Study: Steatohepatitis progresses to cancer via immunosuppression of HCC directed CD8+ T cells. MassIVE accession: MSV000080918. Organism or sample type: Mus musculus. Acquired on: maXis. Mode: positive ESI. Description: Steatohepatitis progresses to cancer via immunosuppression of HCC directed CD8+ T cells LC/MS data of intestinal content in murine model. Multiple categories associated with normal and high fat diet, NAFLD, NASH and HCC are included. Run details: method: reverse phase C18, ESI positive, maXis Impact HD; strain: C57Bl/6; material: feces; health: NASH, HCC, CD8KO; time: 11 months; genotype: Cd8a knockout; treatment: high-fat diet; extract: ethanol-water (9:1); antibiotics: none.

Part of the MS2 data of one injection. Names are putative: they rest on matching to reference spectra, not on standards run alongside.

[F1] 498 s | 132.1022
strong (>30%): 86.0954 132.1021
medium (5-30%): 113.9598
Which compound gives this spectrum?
Likely formula C6H13NO2 ([M+H]+, ion C6H14NO2+). Class: Carboxylic acids and derivatives.
Annotated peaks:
m/z 86.0954 C5H12N+ (loss of CH2O2)
m/z 132.1021 C6H14NO2+ (precursor)
Possible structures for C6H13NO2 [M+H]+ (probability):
Leucine, CC(C)CC(N)C(=O)O: 0.23
Isoleucine, CCC(C)C(N)C(=O)O: 0.10
none of these: 0.67

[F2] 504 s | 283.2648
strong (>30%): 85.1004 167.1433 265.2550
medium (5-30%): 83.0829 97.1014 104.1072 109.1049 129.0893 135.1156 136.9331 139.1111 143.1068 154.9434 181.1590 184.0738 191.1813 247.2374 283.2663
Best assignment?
The ion is C18H35O2+.
Annotated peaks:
m/z 85.1004 C6H13+
m/z 97.1014 C7H13+
m/z 135.1156 C10H15+
m/z 139.1111 C9H15O+
m/z 143.1068 C8H15O2+
m/z 167.1433 C11H19O+
m/z 181.1590 C12H21O+
m/z 265.2550 C18H33O+ (loss of H2O)
m/z 283.2663 C18H35O2+ (precursor)

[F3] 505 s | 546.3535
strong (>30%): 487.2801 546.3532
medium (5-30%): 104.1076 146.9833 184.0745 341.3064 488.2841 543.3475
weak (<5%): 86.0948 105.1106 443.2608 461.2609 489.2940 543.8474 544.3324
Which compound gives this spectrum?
Tentative: LPC 18:0 (C26H54NO7P, [M+Na]+). Belongs to lysophosphatidylcholine.
Annotated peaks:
m/z 86.0948 C5H12N+
m/z 104.1076 C5H14NO+
m/z 341.3064 C21H41O3+
m/z 487.2801 C23H45NaO7P+ (loss of C3H9N)
m/z 546.3532 C26H54NNaO7P+ (precursor)

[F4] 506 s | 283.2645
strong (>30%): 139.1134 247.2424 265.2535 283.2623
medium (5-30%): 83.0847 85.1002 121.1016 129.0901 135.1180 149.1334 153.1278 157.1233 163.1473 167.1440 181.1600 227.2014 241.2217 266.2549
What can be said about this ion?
The ion is C18H35O2+.
Annotated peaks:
m/z 83.0847 C6H11+
m/z 85.1002 C6H13+
m/z 121.1016 C9H13+
m/z 129.0901 C7H13O2+
m/z 135.1180 C10H15+
m/z 139.1134 C9H15O+
m/z 149.1334 C11H17+
m/z 153.1278 C10H17O+
m/z 157.1233 C9H17O2+
m/z 167.1440 C11H19O+
m/z 181.1600 C12H21O+
m/z 227.2014 C14H27O2+ (loss of C4H8)
m/z 247.2424 C18H31+ (loss of 2 H2O)
m/z 265.2535 C18H33O+ (loss of H2O)
m/z 283.2623 C18H35O2+ (precursor)

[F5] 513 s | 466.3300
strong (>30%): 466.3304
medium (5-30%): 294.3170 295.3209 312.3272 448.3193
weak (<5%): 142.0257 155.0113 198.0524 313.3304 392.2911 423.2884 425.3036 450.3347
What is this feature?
Likely formula C23H48NO6P ([M+H]+, ion C23H49NO6P+). Class: Glycerophospholipids.
Annotated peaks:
m/z 142.0257 C2H9NO4P+
m/z 198.0524 C5H13NO5P+
m/z 294.3170 C20H40N+
m/z 312.3272 C20H42NO+
m/z 392.2911 C20H43NO4P+ (loss of C3H6O2)
m/z 423.2884 C21H44O6P+ (loss of C2H5N)
m/z 425.3036 C21H46O6P+ (loss of C2H3N)
m/z 448.3193 C23H47NO5P+ (loss of H2O)
Possible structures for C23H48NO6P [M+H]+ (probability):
CCCCCCCCC=CCCCCCCCCNCCOP(=O)(O)OCC(O)CO (in silico): 0.09
none of these: 0.91

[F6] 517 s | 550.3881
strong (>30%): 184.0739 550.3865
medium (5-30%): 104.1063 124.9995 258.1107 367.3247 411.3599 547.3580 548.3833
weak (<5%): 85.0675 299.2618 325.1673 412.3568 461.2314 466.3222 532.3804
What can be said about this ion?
[M+H]+ of LPC 20:1, C28H56NO7P (rule-based lipid annotation). Double-bond position and branching are not determined.
Annotated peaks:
m/z 104.1063 C5H14NO+
m/z 124.9995 C2H6O4P+
m/z 532.3804 C28H55NO6P+ (loss of H2O)
m/z 550.3865 C28H57NO7P+ (precursor)

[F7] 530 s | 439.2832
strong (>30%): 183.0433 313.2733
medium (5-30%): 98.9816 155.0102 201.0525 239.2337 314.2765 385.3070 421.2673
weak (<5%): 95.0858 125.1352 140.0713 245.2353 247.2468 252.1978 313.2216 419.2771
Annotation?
Likely formula C21H43O7P ([M+H]+, ion C21H44O7P+). Class: Glycerophospholipids.
Annotated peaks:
m/z 95.0858 C7H11+
m/z 155.0102 C3H8O5P+
m/z 201.0525 C5H14O6P+
m/z 313.2733 C19H37O3+
m/z 421.2673 C21H42O6P+ (loss of H2O)
Possible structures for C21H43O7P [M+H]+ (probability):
CCCCCCCCCCCCCCCC(=O)OCC(O)COP(=O)(O)OCC: 0.48
CCCCCCCCCCCCCCCC(=O)OCC(O)COP(=O)(OC)OC: 0.16
none of these: 0.36

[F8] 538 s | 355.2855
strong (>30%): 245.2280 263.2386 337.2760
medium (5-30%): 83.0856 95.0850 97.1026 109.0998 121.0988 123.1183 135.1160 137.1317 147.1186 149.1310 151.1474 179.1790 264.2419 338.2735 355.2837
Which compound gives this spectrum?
Level 3: C21H38O4 | [M+H]+ | MG 18:2 or isomer. Class: monoacylglycerol.
Annotated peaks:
m/z 83.0856 C6H11+
m/z 95.0850 C7H11+
m/z 97.1026 C7H13+
m/z 109.0998 C8H13+
m/z 123.1183 C9H15+
m/z 135.1160 C10H15+
m/z 137.1317 C10H17+
m/z 147.1186 C11H15+
m/z 149.1310 C11H17+
m/z 151.1474 C11H19+
m/z 179.1790 C13H23+
m/z 245.2280 C18H29+
m/z 263.2386 C18H31O+ (loss of C3H8O3)
m/z 337.2760 C21H37O3+ (loss of H2O)
m/z 355.2837 C21H39O4+ (precursor)

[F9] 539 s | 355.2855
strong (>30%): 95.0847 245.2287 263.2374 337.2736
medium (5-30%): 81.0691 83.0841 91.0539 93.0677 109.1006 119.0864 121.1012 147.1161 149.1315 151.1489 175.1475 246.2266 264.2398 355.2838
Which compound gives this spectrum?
[M+H]+ of C21H38O4. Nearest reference: MG 18:2; the fit is partial. Compound class: monoacylglycerol.
Annotated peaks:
m/z 81.0691 C6H9+
m/z 83.0841 C6H11+
m/z 91.0539 C7H7+
m/z 95.0847 C7H11+
m/z 109.1006 C8H13+
m/z 119.0864 C9H11+
m/z 121.1012 C9H13+
m/z 147.1161 C11H15+
m/z 149.1315 C11H17+
m/z 151.1489 C11H19+
m/z 175.1475 C13H19+
m/z 245.2287 C18H29+
m/z 263.2374 C18H31O+ (loss of C3H8O3)
m/z 337.2736 C21H37O3+ (loss of H2O)
m/z 355.2838 C21H39O4+ (precursor)

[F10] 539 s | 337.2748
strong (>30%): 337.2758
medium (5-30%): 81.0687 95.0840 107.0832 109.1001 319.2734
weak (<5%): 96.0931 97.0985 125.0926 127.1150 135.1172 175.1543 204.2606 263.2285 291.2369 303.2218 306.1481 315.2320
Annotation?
The ion is C21H37O3+.
Annotated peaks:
m/z 81.0687 C6H9+
m/z 95.0840 C7H11+
m/z 109.1001 C8H13+
m/z 135.1172 C10H15+
m/z 337.2758 C21H37O3+ (precursor)
Possible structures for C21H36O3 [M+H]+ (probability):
Pregnanetriol, CC(O)C1(O)CCC2C3CCC4CC(O)CCC4(C)C3CCC21C: 0.35
CCC1(O)CCC2C3CCC4(O)CC(O)CCC4(C)C3CCC21C: 0.07
none of these: 0.58

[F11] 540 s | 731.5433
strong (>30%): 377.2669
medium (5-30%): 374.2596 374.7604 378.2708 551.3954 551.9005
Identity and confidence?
The ion is C42H76NaO8+.

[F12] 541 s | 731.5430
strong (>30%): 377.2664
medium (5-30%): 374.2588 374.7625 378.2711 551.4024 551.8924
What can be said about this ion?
The ion is C42H76NaO8+.

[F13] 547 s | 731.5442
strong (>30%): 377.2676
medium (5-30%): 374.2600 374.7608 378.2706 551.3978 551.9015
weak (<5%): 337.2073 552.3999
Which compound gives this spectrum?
The ion is C42H76NaO8+.

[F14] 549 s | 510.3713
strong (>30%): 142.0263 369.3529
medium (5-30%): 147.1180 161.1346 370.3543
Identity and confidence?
C29H52NO4P, [M+H]+: CC(C)CCCC(C)C1CCC2C3CC=C4CC(OP(=O)(O)OCCN)CCC4(C)C3CCC12C or an isomer (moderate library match).
Annotated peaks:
m/z 142.0263 C2H9NO4P+
m/z 147.1180 C11H15+
m/z 369.3529 C27H45+

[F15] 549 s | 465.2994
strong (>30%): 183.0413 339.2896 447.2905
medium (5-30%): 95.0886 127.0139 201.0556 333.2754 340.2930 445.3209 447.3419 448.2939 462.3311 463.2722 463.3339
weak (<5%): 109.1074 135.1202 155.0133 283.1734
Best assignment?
Likely formula C23H45O7P ([M+H]+, ion C23H46O7P+). Class: Glycerophospholipids.
Annotated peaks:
m/z 127.0139 C2H8O4P+
m/z 183.0413 C5H12O5P+
m/z 339.2896 C21H39O3+
m/z 447.2905 C23H44O6P+ (loss of H2O)
Possible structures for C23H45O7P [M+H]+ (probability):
CCCCCCCCC=CCCCCCCCC(=O)OCC(O)COP(=O)(O)OCC: 0.50
CCCCCCCCC=CCCCCCCCC(=O)OCC(O)COP(=O)(OC)OC: 0.18
none of these: 0.32

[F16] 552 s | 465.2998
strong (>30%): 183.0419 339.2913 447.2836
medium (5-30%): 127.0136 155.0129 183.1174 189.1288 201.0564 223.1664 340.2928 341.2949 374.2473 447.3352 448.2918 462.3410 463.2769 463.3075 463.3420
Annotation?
Likely formula C23H45O7P ([M+H]+, ion C23H46O7P+). Class: Glycerophospholipids.
Annotated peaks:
m/z 183.0419 C5H12O5P+
m/z 183.1174 C14H15+
m/z 189.1288 C13H17O+
m/z 339.2913 C21H39O3+
m/z 447.2836 C23H44O6P+ (loss of H2O)
Possible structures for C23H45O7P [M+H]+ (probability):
CCCCCCCCC=CCCCCCCCC(=O)OCC(O)COP(=O)(O)OCC: 0.50
CCCCCCCCC=CCCCCCCCC(=O)OCC(O)COP(=O)(OC)OC: 0.18
none of these: 0.32

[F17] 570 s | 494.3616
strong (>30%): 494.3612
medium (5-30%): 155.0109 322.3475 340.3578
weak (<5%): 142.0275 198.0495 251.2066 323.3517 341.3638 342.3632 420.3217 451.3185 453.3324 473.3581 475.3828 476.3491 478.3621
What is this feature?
C25H52NO6P, [M+H]+: LPE O-20:1 or an isomer (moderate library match). Class: ether lysophosphatidylethanolamine.
Annotated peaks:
m/z 155.0109 C3H8O5P+
m/z 322.3475 C22H44N+
m/z 340.3578 C22H46NO+
m/z 420.3217 C22H47NO4P+ (loss of C3H6O2)
m/z 476.3491 C25H51NO5P+ (loss of H2O)
m/z 494.3612 C25H53NO6P+ (precursor)

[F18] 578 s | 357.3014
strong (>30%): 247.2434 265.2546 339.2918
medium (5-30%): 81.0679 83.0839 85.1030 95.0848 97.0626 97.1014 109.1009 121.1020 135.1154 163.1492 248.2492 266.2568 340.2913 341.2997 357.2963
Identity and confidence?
[M+H]+ of C21H40O4. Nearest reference: MG 18:1; the fit is partial. Class: monoacylglycerol.
Annotated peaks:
m/z 83.0839 C6H11+
m/z 95.0848 C7H11+
m/z 97.1014 C7H13+
m/z 109.1009 C8H13+
m/z 121.1020 C9H13+
m/z 135.1154 C10H15+
m/z 163.1492 C12H19+
m/z 247.2434 C18H31+
m/z 265.2546 C18H33O+ (loss of C3H8O3)
m/z 339.2918 C21H39O3+ (loss of H2O)
m/z 357.2963 C21H41O4+ (precursor)

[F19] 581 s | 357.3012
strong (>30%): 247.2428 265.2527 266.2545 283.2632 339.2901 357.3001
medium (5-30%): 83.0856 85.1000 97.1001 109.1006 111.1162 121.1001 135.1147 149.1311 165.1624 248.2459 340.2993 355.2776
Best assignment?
Level 3: C21H40O4 | [M+H]+ | MG 18:1 or isomer. Belongs to monoacylglycerol.
Annotated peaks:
m/z 83.0856 C6H11+
m/z 85.1000 C6H13+
m/z 97.1001 C7H13+
m/z 109.1006 C8H13+
m/z 111.1162 C8H15+
m/z 121.1001 C9H13+
m/z 149.1311 C11H17+
m/z 165.1624 C12H21+
m/z 247.2428 C18H31+
m/z 265.2527 C18H33O+ (loss of C3H8O3)
m/z 283.2632 C18H35O2+ (loss of C3H6O2)
m/z 339.2901 C21H39O3+ (loss of H2O)
m/z 357.3001 C21H41O4+ (precursor)

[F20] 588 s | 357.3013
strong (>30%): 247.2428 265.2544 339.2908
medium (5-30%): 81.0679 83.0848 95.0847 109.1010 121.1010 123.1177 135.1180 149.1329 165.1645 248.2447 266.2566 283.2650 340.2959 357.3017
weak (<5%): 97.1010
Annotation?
C21H40O4, seen as [M+H]+: MG 18:1. Belongs to monoacylglycerol.
Annotated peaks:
m/z 83.0848 C6H11+
m/z 95.0847 C7H11+
m/z 97.1010 C7H13+
m/z 109.1010 C8H13+
m/z 121.1010 C9H13+
m/z 123.1177 C9H15+
m/z 135.1180 C10H15+
m/z 149.1329 C11H17+
m/z 165.1645 C12H21+
m/z 247.2428 C18H31+
m/z 265.2544 C18H33O+ (loss of C3H8O3)
m/z 283.2650 C18H35O2+ (loss of C3H6O2)
m/z 339.2908 C21H39O3+ (loss of H2O)
m/z 357.3017 C21H41O4+ (precursor)
